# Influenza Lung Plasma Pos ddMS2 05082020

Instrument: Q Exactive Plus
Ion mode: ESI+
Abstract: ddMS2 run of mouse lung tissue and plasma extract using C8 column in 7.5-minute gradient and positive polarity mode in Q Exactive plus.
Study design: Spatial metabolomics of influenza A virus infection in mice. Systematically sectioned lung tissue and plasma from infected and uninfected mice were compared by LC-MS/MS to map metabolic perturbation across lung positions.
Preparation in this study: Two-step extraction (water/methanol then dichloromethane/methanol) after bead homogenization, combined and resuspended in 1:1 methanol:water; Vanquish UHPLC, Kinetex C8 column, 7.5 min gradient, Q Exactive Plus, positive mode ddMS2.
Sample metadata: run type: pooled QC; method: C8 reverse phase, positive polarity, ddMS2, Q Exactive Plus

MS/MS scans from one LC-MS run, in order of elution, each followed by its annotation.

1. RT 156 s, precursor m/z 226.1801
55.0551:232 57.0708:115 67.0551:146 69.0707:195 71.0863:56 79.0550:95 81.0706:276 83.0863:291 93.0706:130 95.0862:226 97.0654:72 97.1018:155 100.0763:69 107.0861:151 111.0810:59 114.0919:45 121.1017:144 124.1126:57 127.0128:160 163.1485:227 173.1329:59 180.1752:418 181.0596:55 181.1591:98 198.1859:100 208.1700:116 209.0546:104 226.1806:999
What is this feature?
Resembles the [M+H-H2O]+ spectrum of FA 13:1;O2 (m/z 227.1642); the precursor differs by +HN -O. Ion formula C13H24NO2+. Reads as O replaced by NH (such as acid to amide). Treat the relationship as a lead only.
Assigned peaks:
m/z 226.1806 precursor
m/z 181.1591 C12H21O+ loss of CH3NO
m/z 180.1752 C12H22N+ loss of CH2O2
m/z 163.1485 C12H19+ loss of CH5NO2
m/z 124.1126 C8H14N+ loss of C5H10O2
m/z 121.1017 C9H13+ loss of C4H11NO2
m/z 114.0919 C6H12NO+ loss of C7H12O
m/z 111.0810 C7H11O+ loss of C6H13NO
m/z 107.0861 C8H11+ loss of C5H13NO2
m/z 100.0763 C5H10NO+ loss of C8H14O
m/z 97.1018 C7H13+ loss of C6H11NO2
m/z 97.0654 C6H9O+ loss of C7H15NO
m/z 95.0862 C7H11+ loss of C6H13NO2
m/z 93.0706 C7H9+ loss of C6H15NO2
m/z 83.0863 C6H11+ loss of C7H13NO2
m/z 81.0706 C6H9+ loss of C7H15NO2
m/z 79.0550 C6H7+ loss of C7H17NO2
m/z 71.0863 C5H11+ loss of C8H13NO2
m/z 69.0707 C5H9+ loss of C8H15NO2
m/z 67.0551 C5H7+ loss of C8H17NO2
m/z 57.0708 C4H9+ loss of C9H15NO2
m/z 55.0551 C4H7+ loss of C9H17NO2

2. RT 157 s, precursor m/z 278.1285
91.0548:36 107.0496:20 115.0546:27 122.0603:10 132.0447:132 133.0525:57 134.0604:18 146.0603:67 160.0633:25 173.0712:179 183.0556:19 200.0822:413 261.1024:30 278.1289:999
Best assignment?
C17H15N3O, [M+H]+: Coelenteramine or an isomer (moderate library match). Nc1ncc(-c2ccc(O)cc2)nc1Cc1ccccc1. Compound class: Benzenoids > Phenols.
Assigned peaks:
m/z 278.1289 precursor
m/z 200.0822 C11H10N3O+ loss of C6H6
m/z 173.0712 C10H9N2O+ loss of C7H7N
m/z 146.0603 C9H8NO+ loss of C8H8N2
m/z 132.0447 C8H6NO+ loss of C9H10N2

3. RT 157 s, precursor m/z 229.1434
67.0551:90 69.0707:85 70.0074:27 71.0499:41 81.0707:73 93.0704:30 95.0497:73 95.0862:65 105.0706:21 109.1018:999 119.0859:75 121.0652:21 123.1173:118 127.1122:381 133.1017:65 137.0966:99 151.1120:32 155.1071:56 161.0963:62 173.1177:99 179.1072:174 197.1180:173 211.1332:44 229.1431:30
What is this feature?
Ion C12H21O4+, likely [M+H]+ of C12H20O4; structure open. Likely class: Keto acids and derivatives.
Assigned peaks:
m/z 229.1431 precursor
m/z 211.1332 C12H19O3+ loss of H2O
m/z 197.1180 C11H17O3+ loss of CH4O
m/z 179.1072 C11H15O2+ loss of CH6O2
m/z 173.1177 C9H17O3+ loss of C3H4O
m/z 161.0963 C11H13O+ loss of CH8O3
m/z 155.1071 C9H15O2+ loss of C3H6O2
m/z 137.0966 C9H13O+ loss of C3H8O3
m/z 133.1017 C10H13+ loss of C2H8O4
m/z 127.1122 C8H15O+ loss of C4H6O3
m/z 123.1173 C9H15+ loss of C3H6O4
m/z 119.0859 C9H11+ loss of C3H10O4
m/z 109.1018 C8H13+ loss of C4H8O4
m/z 95.0862 C7H11+ loss of C5H10O4
m/z 95.0497 C6H7O+ loss of C6H14O3
m/z 81.0707 C6H9+ loss of C6H12O4
m/z 71.0499 C4H7O+ loss of C8H14O3
m/z 69.0707 C5H9+ loss of C7H12O4
m/z 67.0551 C5H7+ loss of C7H14O4

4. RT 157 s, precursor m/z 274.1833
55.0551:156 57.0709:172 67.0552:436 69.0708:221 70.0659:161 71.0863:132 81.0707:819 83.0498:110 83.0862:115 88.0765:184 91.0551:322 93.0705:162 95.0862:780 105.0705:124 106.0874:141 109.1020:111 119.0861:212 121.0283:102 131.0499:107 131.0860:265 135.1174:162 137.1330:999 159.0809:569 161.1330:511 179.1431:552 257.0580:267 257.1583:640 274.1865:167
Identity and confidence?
Composition C14H28NO2S+; not identified further.
Assigned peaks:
m/z 274.1865 precursor
m/z 257.1583 C14H25O2S+ loss of NH3
m/z 179.1431 C12H19O+ loss of C2H9NOS
m/z 161.1330 C12H17+ loss of C2H11NO2S
m/z 137.1330 C10H17+ loss of C4H11NO2S
m/z 135.1174 C10H15+ loss of C4H13NO2S
m/z 131.0860 C10H11+ loss of C4H17NO2S
m/z 119.0861 C9H11+ loss of C5H17NO2S
m/z 109.1020 C8H13+ loss of C6H15NO2S
m/z 106.0874 C4H12NO2+ loss of C10H16S
m/z 105.0705 C8H9+ loss of C6H19NO2S
m/z 95.0862 C7H11+ loss of C7H17NO2S
m/z 93.0705 C7H9+ loss of C7H19NO2S
m/z 91.0551 C7H7+ loss of C7H21NO2S
m/z 88.0765 C4H10NO+ loss of C10H18OS
m/z 83.0862 C6H11+ loss of C8H17NO2S
m/z 83.0498 C5H7O+ loss of C9H21NOS
m/z 81.0707 C6H9+ loss of C8H19NO2S
m/z 71.0863 C5H11+
m/z 70.0659 C4H8N+
m/z 69.0708 C5H9+
m/z 67.0552 C5H7+
m/z 57.0709 C4H9+
m/z 55.0551 C4H7+

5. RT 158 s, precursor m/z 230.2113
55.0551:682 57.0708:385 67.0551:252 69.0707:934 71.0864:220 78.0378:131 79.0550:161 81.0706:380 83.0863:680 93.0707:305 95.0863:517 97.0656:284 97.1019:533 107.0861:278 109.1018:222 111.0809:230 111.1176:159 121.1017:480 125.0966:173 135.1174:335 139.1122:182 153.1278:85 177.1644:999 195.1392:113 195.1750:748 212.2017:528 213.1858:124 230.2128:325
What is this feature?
Ion C13H28NO2+, likely [M+H]+ of C13H27NO2; structure open. Likely class: Fatty Acyls.
Assigned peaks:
m/z 230.2128 precursor
m/z 213.1858 C13H25O2+ loss of NH3
m/z 212.2017 C13H26NO+ loss of H2O
m/z 195.1750 C13H23O+ loss of H2O + NH3
m/z 177.1644 C13H21+ loss of 2 H2O + NH3
m/z 153.1278 C10H17O+ loss of C3H11NO
m/z 135.1174 C10H15+ loss of C3H13NO2
m/z 125.0966 C8H13O+ loss of C5H15NO
m/z 121.1017 C9H13+ loss of C4H15NO2
m/z 111.1176 C8H15+ loss of C5H13NO2
m/z 111.0809 C7H11O+ loss of C6H17NO
m/z 109.1018 C8H13+ loss of C5H15NO2
m/z 107.0861 C8H11+ loss of C5H17NO2
m/z 97.1019 C7H13+ loss of C6H15NO2
m/z 97.0656 C6H9O+ loss of C7H19NO
m/z 95.0863 C7H11+ loss of C6H17NO2
m/z 93.0707 C7H9+ loss of C6H19NO2
m/z 83.0863 C6H11+ loss of C7H17NO2
m/z 81.0706 C6H9+ loss of C7H19NO2
m/z 79.0550 C6H7+ loss of C7H21NO2
m/z 71.0864 C5H11+ loss of C8H17NO2
m/z 69.0707 C5H9+ loss of C8H19NO2
m/z 67.0551 C5H7+ loss of C8H21NO2
m/z 57.0708 C4H9+ loss of C9H19NO2
m/z 55.0551 C4H7+ loss of C9H21NO2
Chance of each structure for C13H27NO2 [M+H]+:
NC(=O)CCCCCCCCCCCCO (in silico) (0.07)
13-amino-tridecanoic acid, NCCCCCCCCCCCCC(=O)O (0.05)
12-aminotridecanoic acid, CC(N)CCCCCCCCCCC(=O)O (0.05)
something else (0.83)

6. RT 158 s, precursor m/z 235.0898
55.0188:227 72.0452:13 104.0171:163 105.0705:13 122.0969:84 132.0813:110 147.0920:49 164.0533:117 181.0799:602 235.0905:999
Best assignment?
Ion C12H15N2OS+, likely [M+H]+ of C12H14N2OS; structure open. Likely class: Benzene and substituted derivatives.
Assigned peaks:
m/z 235.0905 precursor
m/z 181.0799 C9H13N2S+ loss of C3H2O
m/z 164.0533 C9H10NS+ loss of C3H5NO
m/z 147.0920 C9H11N2+ loss of C3H4OS
m/z 132.0813 C9H10N+ loss of C3H5NOS
m/z 122.0969 C8H12N+ loss of C4H3NOS
m/z 104.0171 C3H6NOS+ loss of C9H9N
m/z 55.0188 C3H3O+ loss of C9H12N2S
Chance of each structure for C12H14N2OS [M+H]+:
2-(2,6-dimethylphenyl)imino-1,3-thiazinan-4-one, Cc1cccc(C)c1N=C1NC(=O)CCS1 (0.49)
2-(2,4-dimethylphenyl)imino-1,3-thiazinan-4-one, Cc1ccc(N=C2NC(=O)CCS2)c(C)c1 (0.13)
something else (0.38)

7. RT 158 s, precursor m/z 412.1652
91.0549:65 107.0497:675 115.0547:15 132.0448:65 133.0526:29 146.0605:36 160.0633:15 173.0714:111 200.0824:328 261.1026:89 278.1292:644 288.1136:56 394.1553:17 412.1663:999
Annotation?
Putatively Coelenteramide (C25H21N3O3, [M+H]+): O=C(Cc1ccc(O)cc1)Nc1ncc(-c2ccc(O)cc2)nc1Cc1ccccc1. Compound class: Benzenoids > Benzene and substituted derivatives.
Assigned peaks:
m/z 412.1663 precursor
m/z 200.0824 C11H10N3O+
m/z 107.0497 C7H7O+ hydroxybenzyl
m/z 91.0549 C7H7+ benzyl/tropylium

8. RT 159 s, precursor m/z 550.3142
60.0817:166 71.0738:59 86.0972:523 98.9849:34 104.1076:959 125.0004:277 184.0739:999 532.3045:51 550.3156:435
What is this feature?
Composition C26H49NO9P+; not identified further. Likely class: Glycerophospholipids.
Assigned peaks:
m/z 550.3156 precursor
m/z 532.3045 C26H47NO8P+ loss of H2O
m/z 184.0739 C5H15NO4P+
m/z 125.0004 C2H6O4P+
m/z 104.1076 C5H14NO+
m/z 86.0972 C5H12N+
m/z 60.0817 C3H10N+
